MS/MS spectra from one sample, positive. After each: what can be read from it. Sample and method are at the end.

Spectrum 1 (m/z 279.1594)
(109.0649, 10%) "C7H9O+", (119.0856, 10%) "C9H11+", (135.0807, 11%) "C9H11O+", (137.0599, 27%) "C8H9O2+", (145.0858, 14%) "C7H13O3+", (145.1013, 11%) "C11H13+", (159.0807, 11%) "C11H11O+", (159.1172, 16%) "C12H15+", (163.0754, 10%) "C10H11O2+", (173.0964, 17%) "C12H13O+", (173.1325, 11%) "C13H17+", (175.1119, 20%) "C12H15O+", (177.0912, 17%) "C11H13O2+", (187.1121, 11%) "C13H15O+ (loss of C3H8O3)", (191.1067, 11%) "C12H15O2+ (loss of C4H8O2)", (193.1223, 16%) "C12H17O2+ (loss of C4H6O2)", (201.1274, 12%) "C14H17O+ (loss of C2H6O3)", (205.0859, 11%) "C12H13O3+ (loss of C4H10O)", (215.1070, 12%) "C14H15O2+ (loss of C2H8O2)", (219.1007, 12%), (219.1372, 14%) "C14H19O2+ (loss of C2H4O2)", (223.0964, 10%) "C12H15O4+ (loss of C4H8)", (233.1170, 15%) "C14H17O3+ (loss of C2H6O)", (233.1538, 14%) "C15H21O2+ (loss of CH2O2)", (243.1387, 13%) "C16H19O2+ (loss of 2 H2O)", (261.1127, 17%), (261.1488, 25%) "C16H21O3+ (loss of H2O)", (279.1589, 100%) "C16H23O4+ (precursor)"
Interpretation: The ion is C16H23O4+. (p = 1.00). RT = 5.9 min

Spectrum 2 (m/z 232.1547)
(95.0857, 6%) "C7H11+", (97.0650, 20%) "C6H9O+", (101.0963, 17%) "C6H13O+", (113.0963, 8%) "C7H13O+", (129.0912, 100%) "C7H13O2+", (155.1069, 49%) "C9H15O2+ (loss of C2H7NO2)", (157.0862, 24%) "C8H13O3+ (loss of C3H9NO)", (197.1176, 6%) "C11H17O3+ (loss of H2O + NH3)", (215.1282, 29%) "C11H19O4+ (loss of NH3)"
Interpretation: The ion is C11H22NO4+. (p = 1.00). RT = 5.9 min

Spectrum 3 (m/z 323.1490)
(107.0855, 10%) "C8H11+", (109.0649, 11%) "C7H9O+", (119.0855, 10%) "C9H11+", (133.1011, 10%) "C10H13+", (135.0805, 13%) "C9H11O+", (145.1013, 12%) "C11H13+", (157.1016, 11%) "C12H13+", (159.1171, 11%) "C12H15+", (161.0963, 10%) "C11H13O+", (171.1170, 13%) "C13H15+", (173.1324, 10%) "C13H17+", (175.1119, 10%) "C12H15O+", (185.1325, 12%) "C14H17+", (199.1117, 12%) "C14H15O+", (203.1065, 14%) "C13H15O2+", (213.1274, 13%) "C15H17O+", (217.1224, 17%) "C14H17O2+", (231.1383, 17%) "C15H19O2+ (loss of C2H4O4)", (241.1227, 14%) "C16H17O2+ (loss of CH6O4)", (245.1173, 14%) "C15H17O3+ (loss of C2H6O3)", (259.1330, 31%) "C16H19O3+ (loss of CH2O2 + H2O)", (259.1693, 13%), (277.1435, 19%) "C16H21O4+ (loss of CH2O2)", (287.1280, 25%) "C17H19O4+ (loss of 2 H2O)", (287.1639, 18%), (305.1382, 37%) "C17H21O5+ (loss of H2O)", (305.1747, 19%), (323.1475, 100%) "C17H23O6+ (precursor)"
Interpretation: Ion C17H23O6+, likely [M+H]+ of C17H22O6; structure open. (p = 0.83). RT = 6.1 min.
Possible structures for C17H22O6 [M+H]+ (probability): 6% CC(C)(C)C12CC3OC(=O)C4(CCCC34C13COC(=O)C3O)O2; 4% CC12CCCC3(C)C1C(OC2=O)C1OC12COC(=O)CCC32O (in silico); 90% none of these

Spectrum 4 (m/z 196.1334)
(150.0915, 10%) "C9H12NO+ (loss of C2H6O)", (178.1228, 100%) "C11H16NO+ (loss of H2O)", (196.1333, 85%) "C11H18NO2+ (precursor)"
Interpretation: The ion is C11H18NO2+. (p = 1.00). RT = 6.0 min

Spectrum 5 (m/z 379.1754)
(119.0858, 11%) "C9H11+", (133.1013, 12%) "C10H13+", (135.0803, 12%) "C9H11O+", (157.1013, 12%) "C12H13+", (173.0964, 12%) "C12H13O+", (183.1172, 11%) "C14H15+", (203.1065, 11%) "C13H15O2+", (213.0910, 12%) "C14H13O2+", (213.1280, 12%) "C15H17O+", (227.1430, 13%) "C16H19O+", (231.1383, 14%) "C15H19O2+", (241.1228, 12%) "C16H17O2+", (255.1390, 20%) "C17H19O2+", (269.1538, 19%) "C18H21O2+", (273.1491, 11%) "C17H21O3+", (287.1283, 16%) "C17H19O4+ (loss of C3H8O3)", (287.1642, 15%) "C18H23O3+ (loss of C2H4O4)", (297.1488, 23%) "C19H21O3+ (loss of CH6O4)", (301.1441, 18%) "C18H21O4+ (loss of C2H6O3)", (315.1239, 11%), (315.1593, 32%) "C19H23O4+ (loss of CH2O2 + H2O)", (319.1546, 13%) "C18H23O5+ (loss of C2H4O2)", (333.1324, 13%), (333.1705, 22%) "C19H25O5+ (loss of CH2O2)", (343.1546, 31%) "C20H23O5+ (loss of 2 H2O)", (361.1273, 22%), (361.1652, 48%) "C20H25O6+ (loss of H2O)", (379.1743, 100%) "C20H27O7+ (precursor)"
Interpretation: Ion C20H27O7+, likely [M+H]+ of C20H26O7; structure open. (p = 0.93). RT = 5.9 min

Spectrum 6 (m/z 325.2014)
(93.0700, 7%) "C7H9+", (95.0856, 10%) "C7H11+", (97.0649, 11%) "C6H9O+", (99.0442, 100%) "C5H7O2+", (107.0856, 7%) "C8H11+", (109.0649, 11%) "C7H9O+", (109.1013, 11%) "C8H13+", (111.0806, 14%) "C7H11O+", (113.0962, 12%) "C7H13O+", (119.0856, 10%) "C9H11+", (121.0649, 17%) "C8H9O+", (121.1012, 11%) "C9H13+", (133.1013, 23%) "C10H13+", (135.1169, 10%) "C10H15+", (137.0962, 44%) "C9H13O+", (151.1119, 9%) "C10H15O+", (153.0911, 8%) "C9H13O2+", (155.0705, 14%) "C8H11O3+", (155.1068, 27%) "C9H15O2+", (161.0963, 23%) "C11H13O+", (173.1327, 13%) "C13H17+", (179.1068, 25%) "C11H15O2+", (191.1429, 13%) "C13H19O+", (209.1537, 7%) "C13H21O2+", (289.1801, 17%) "C18H25O3+ (loss of 2 H2O)", (307.1550, 6%), (307.1902, 54%) "C18H27O4+ (loss of H2O)", (325.1999, 11%) "C18H29O5+ (precursor)"
Interpretation: The ion is C18H29O5+. (p = 0.97). RT = 6.0 min

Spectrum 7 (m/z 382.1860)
(119.0855, 11%) "C9H11+", (133.1012, 14%) "C10H13+", (171.1173, 12%) "C13H15+", (187.1120, 10%) "C13H15O+", (199.1119, 10%) "C14H15O+", (203.1058, 11%) "C13H15O2+", (241.1226, 14%) "C16H17O2+", (255.1382, 18%) "C17H19O2+", (259.1332, 15%) "C16H19O3+", (269.1179, 10%) "C17H17O3+", (273.1490, 17%) "C17H21O3+", (283.1331, 21%) "C18H19O3+ (loss of CH9NO4)", (287.1279, 16%) "C17H19O4+ (loss of C2H9NO3)", (301.1437, 39%) "C18H21O4+ (loss of CH7NO3)", (301.1798, 10%), (305.1390, 14%) "C17H21O5+ (loss of C2H7NO2)", (311.1281, 12%) "C19H19O4+ (loss of H9NO3)", (319.1539, 44%) "C18H23O5+ (loss of CH5NO2)", (329.1384, 42%) "C19H21O5+ (loss of 2 H2O + NH3)", (329.1754, 20%), (347.1127, 10%), (347.1492, 100%) "C19H23O6+ (loss of H2O + NH3)", (347.1864, 25%), (364.1809, 13%), (365.1220, 11%), (365.1597, 78%) "C19H25O7+ (loss of NH3)", (365.1982, 12%), (382.1916, 24%)
Interpretation: Ion C19H28NO7+, likely [M+NH4]+ of C19H24O7; structure open. (p = 0.95). RT = 5.9 min

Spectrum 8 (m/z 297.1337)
(105.0700, 23%) "C8H9+", (109.0650, 11%) "C7H9O+", (121.1013, 9%) "C9H13+", (123.0804, 9%), (133.0649, 100%) "C9H9O+", (135.0804, 11%) "C9H11O+", (145.1014, 11%) "C11H13+", (149.0962, 10%) "C10H13O+", (151.0755, 9%) "C9H11O2+", (165.0911, 11%) "C10H13O2+", (173.0964, 13%) "C12H13O+", (177.0912, 14%) "C11H13O2+", (179.0705, 24%) "C10H11O3+", (187.1120, 9%) "C13H15O+", (191.1068, 17%) "C12H15O2+", (193.0858, 18%) "C11H13O3+", (201.0914, 10%) "C13H13O2+ (loss of C2H8O4)", (205.0860, 9%) "C12H13O3+ (loss of C3H8O3)", (205.1228, 19%) "C13H17O2+ (loss of C2H4O4)", (219.1018, 17%) "C13H15O3+ (loss of C2H6O3)", (233.1175, 19%) "C14H17O3+ (loss of CH2O2 + H2O)", (237.1103, 10%), (251.1263, 14%), (261.1123, 12%) "C15H17O4+ (loss of 2 H2O)", (265.1070, 10%) "C14H17O5+ (loss of CH4O)", (279.1224, 18%) "C15H19O5+ (loss of H2O)", (279.1591, 10%), (297.1308, 31%) "C15H21O6+ (precursor)"
Interpretation: The ion is C15H21O6+. (p = 0.97). RT = 6.0 min

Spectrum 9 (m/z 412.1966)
(107.0857, 14%) "C8H11+", (177.0916, 13%) "C11H13O2+", (215.1079, 13%), (243.1387, 17%) "C16H19O2+", (257.1182, 12%), (257.1539, 14%) "C17H21O2+", (267.1385, 12%) "C18H19O2+", (271.1331, 18%) "C17H19O3+", (285.1490, 27%) "C18H21O3+", (289.1436, 19%) "C17H21O4+", (299.1282, 16%) "C18H19O4+", (303.1590, 21%) "C18H23O4+", (313.1440, 21%) "C19H21O4+ (loss of CH9NO4)", (317.1386, 24%) "C18H21O5+ (loss of C2H9NO3)", (331.1543, 61%) "C19H23O5+ (loss of CH7NO3)", (335.1496, 16%) "C18H23O6+ (loss of C2H7NO2)", (341.1381, 21%) "C20H21O5+ (loss of H9NO3)", (345.1337, 13%) "C19H21O6+ (loss of CH9NO2)", (349.1281, 13%) "C18H21O7+ (loss of C2H9NO)", (349.1654, 38%) "C19H25O6+ (loss of CH5NO2)", (359.1490, 52%) "C20H23O6+ (loss of 2 H2O + NH3)", (359.1870, 19%), (363.1446, 16%) "C19H23O7+ (loss of CH7NO)", (377.1224, 13%), (377.1598, 100%) "C20H25O7+ (loss of H2O + NH3)", (377.1978, 15%), (395.1717, 57%), (412.2012, 19%) "C20H30NO8+ (precursor)"
Interpretation: Ion C20H30NO8+, likely [M+NH4]+ of C20H26O8; structure open. (p = 0.97). RT = 6.0 min

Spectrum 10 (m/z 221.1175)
(85.0285, 16%) "C4H5O2+", (93.0699, 6%) "C7H9+", (95.0856, 25%) "C7H11+", (97.1011, 5%) "C7H13+", (105.0698, 7%) "C8H9+", (107.0855, 5%) "C8H11+", (119.0856, 7%) "C9H11+", (121.0648, 16%) "C8H9O+", (131.0856, 5%) "C10H11+ (loss of C3H6O3)", (133.0649, 4%) "C9H9O+ (loss of C4H8O2)", (133.1011, 13%) "C10H13+ (loss of C3H4O3)", (135.0804, 8%) "C9H11O+ (loss of C4H6O2)", (137.0599, 7%) "C8H9O2+ (loss of C5H8O)", (137.0961, 100%) "C9H13O+ (loss of C4H4O2)", (147.0804, 7%) "C10H11O+ (loss of C3H6O2)", (147.1171, 6%) "C11H15+ (loss of C2H2O3)", (157.1013, 5%) "C12H13+ (loss of CH2O2 + H2O)", (161.0599, 10%) "C10H9O2+ (loss of C3H8O)", (161.0961, 16%) "C11H13O+ (loss of C2H4O2)", (163.0754, 41%) "C10H11O2+ (loss of C3H6O)", (175.0758, 8%) "C11H11O2+ (loss of C2H6O)", (175.1117, 22%) "C12H15O+ (loss of CH2O2)", (179.1066, 16%) "C11H15O2+ (loss of C2H2O)", (185.0595, 7%), (193.1223, 12%) "C12H17O2+ (loss of CO)", (203.0706, 8%), (203.1061, 16%) "C13H15O2+ (loss of H2O)", (221.1165, 56%) "C13H17O3+ (precursor)"
Interpretation: The ion is C13H17O3+. (p = 1.00). RT = 6.1 min

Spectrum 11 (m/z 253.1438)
(93.0700, 10%) "C7H9+", (95.0856, 9%) "C7H11+", (97.0649, 25%) "C6H9O+", (105.0700, 7%) "C8H9+", (107.0857, 15%) "C8H11+", (109.0649, 9%) "C7H9O+", (111.0807, 7%) "C7H11O+", (119.0857, 10%) "C9H11+", (123.0805, 16%), (133.1013, 10%) "C10H13+", (139.0755, 10%) "C8H11O2+", (147.0806, 9%) "C10H11O+", (147.1169, 11%) "C11H15+", (149.0963, 8%) "C10H13O+", (151.0757, 17%) "C9H11O2+", (151.1118, 14%) "C10H15O+", (161.0962, 12%) "C11H13O+ (loss of C3H8O3)", (165.0913, 9%) "C10H13O2+ (loss of C4H8O2)", (175.0759, 10%), (175.1118, 14%) "C12H15O+ (loss of C2H6O3)", (189.1276, 20%) "C13H17O+ (loss of CH2O2 + H2O)", (193.0858, 13%), (193.1224, 34%) "C12H17O2+ (loss of C2H4O2)", (199.1116, 7%) "C14H15O+ (loss of 3 H2O)", (207.1382, 93%) "C13H19O2+ (loss of CH2O2)", (217.1227, 46%) "C14H17O2+ (loss of 2 H2O)", (235.1332, 100%) "C14H19O3+ (loss of H2O)", (253.1433, 81%) "C14H21O4+ (precursor)"
Interpretation: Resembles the [M+H-H2O]+ spectrum of artemisinin (CC1CCC2C(C)C(=O)OC3OC4(C)CCC1C32OO4, m/z 265.1434); the precursor differs by -C. That gives C14H21O4+. Treat the relationship as a lead only. RT = 6.1 min

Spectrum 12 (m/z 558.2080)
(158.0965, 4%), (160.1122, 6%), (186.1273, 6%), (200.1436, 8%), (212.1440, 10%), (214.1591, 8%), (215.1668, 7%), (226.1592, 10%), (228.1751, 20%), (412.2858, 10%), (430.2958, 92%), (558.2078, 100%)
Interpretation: No annotation. RT = 6.1 min

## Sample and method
Source given for the study: environmental samples
Instrument: Q Exactive
Study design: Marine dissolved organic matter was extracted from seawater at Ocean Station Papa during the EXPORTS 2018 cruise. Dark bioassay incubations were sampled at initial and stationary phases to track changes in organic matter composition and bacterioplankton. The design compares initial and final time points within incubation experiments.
Setting: dark incubation experiment
Material: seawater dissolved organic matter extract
Time: initial
Extract: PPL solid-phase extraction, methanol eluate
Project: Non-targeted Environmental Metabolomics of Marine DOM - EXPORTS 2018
